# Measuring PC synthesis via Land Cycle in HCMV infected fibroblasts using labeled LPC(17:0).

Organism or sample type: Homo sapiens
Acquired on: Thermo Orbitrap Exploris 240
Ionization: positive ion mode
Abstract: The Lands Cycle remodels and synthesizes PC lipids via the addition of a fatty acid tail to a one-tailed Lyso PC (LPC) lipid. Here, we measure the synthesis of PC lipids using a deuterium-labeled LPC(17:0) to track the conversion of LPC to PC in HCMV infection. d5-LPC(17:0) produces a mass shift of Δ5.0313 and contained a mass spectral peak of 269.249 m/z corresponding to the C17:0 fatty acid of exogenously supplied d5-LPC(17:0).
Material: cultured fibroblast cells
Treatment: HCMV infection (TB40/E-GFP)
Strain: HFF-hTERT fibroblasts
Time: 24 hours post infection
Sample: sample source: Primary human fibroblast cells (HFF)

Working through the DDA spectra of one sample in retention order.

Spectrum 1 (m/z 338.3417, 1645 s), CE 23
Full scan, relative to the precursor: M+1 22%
strong (>30%): 338.342 [precursor]
medium (5-30%): 321.316 [C22H41O+] 303.304 [C22H39+]
weak (<5%): 256.264 [C16H34NO+] 202.078 83.086 [C6H11+] 111.117 [C8H15+] 125.132 57.070 [C4H9+] 135.117 [C10H15+]
Interpretation: Level 3: C22H43NO | [M+H]+ | FA 22:1 amide or isomer. Belongs to fatty acid amide.

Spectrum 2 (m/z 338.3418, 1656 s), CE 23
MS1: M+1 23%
strong (>30%): 338.342 [precursor]
medium (5-30%): 321.315 [C22H41O+] 303.305 [C22H39+]
weak (<5%): 97.101 [C7H13+] 83.086 [C6H11+] 111.117 [C8H15+] 95.086 [C7H11+] 135.117 [C10H15+] 57.070 [C4H9+] 114.091 [C6H12NO+]
Interpretation: Composition C22H44NO+; not identified further. Likely class: Fatty Acyls.

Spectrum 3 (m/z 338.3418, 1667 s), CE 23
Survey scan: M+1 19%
strong (>30%): 338.342 [precursor]
medium (5-30%): 321.315 [C22H41O+] 303.305 [C22H39+] 202.078
weak (<5%): 111.117 [C8H15+] 81.070 [C6H9+] 210.173 330.701 211.255 62.978
Interpretation: Composition C22H44NO+; not identified further.

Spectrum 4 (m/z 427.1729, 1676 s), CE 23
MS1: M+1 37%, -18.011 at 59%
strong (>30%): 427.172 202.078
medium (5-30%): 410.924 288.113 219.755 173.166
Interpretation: Unknown.

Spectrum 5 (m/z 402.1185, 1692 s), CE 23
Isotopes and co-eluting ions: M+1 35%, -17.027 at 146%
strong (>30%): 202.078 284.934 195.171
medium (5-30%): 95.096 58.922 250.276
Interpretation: Unknown.

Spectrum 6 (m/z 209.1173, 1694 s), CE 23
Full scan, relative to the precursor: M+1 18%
strong (>30%): 209.117 [precursor] 135.080 [C9H11O+]
medium (5-30%): 202.078 116.057
weak (<5%): 151.809 148.935
Interpretation: Composition C12H17O3+; not identified further.

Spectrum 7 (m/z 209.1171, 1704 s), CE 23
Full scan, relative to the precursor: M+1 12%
strong (>30%): 209.117 [precursor] 135.080 [C9H11O+]
medium (5-30%): 202.077 203.084 133.991 106.064 56.062
Interpretation: Composition C12H17O3+; not identified further.

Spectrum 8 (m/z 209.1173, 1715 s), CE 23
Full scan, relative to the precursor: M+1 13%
strong (>30%): 209.117 [precursor] 135.080 [C9H11O+]
medium (5-30%): 202.078 142.916
weak (<5%): 201.880 144.910
Interpretation: Composition C12H17O3+; not identified further.

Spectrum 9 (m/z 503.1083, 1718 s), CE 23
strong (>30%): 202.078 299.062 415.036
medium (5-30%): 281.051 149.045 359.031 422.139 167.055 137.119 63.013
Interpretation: Unknown.

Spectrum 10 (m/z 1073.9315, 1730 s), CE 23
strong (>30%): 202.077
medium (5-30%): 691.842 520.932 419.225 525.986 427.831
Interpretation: Unknown.

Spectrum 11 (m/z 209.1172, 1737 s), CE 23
strong (>30%): 209.117 [precursor] 135.080 [C9H11O+]
medium (5-30%): 202.078 201.047 203.085 77.037
weak (<5%): 148.985
Interpretation: Composition C12H17O3+; not identified further.

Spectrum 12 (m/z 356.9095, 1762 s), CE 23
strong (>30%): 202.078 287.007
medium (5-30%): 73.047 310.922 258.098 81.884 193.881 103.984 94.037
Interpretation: Unknown.

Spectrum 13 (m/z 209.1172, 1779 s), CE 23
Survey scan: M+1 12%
strong (>30%): 209.117 [precursor] 135.080 [C9H11O+]
medium (5-30%): 202.078
Interpretation: Composition C12H17O3+; not identified further.
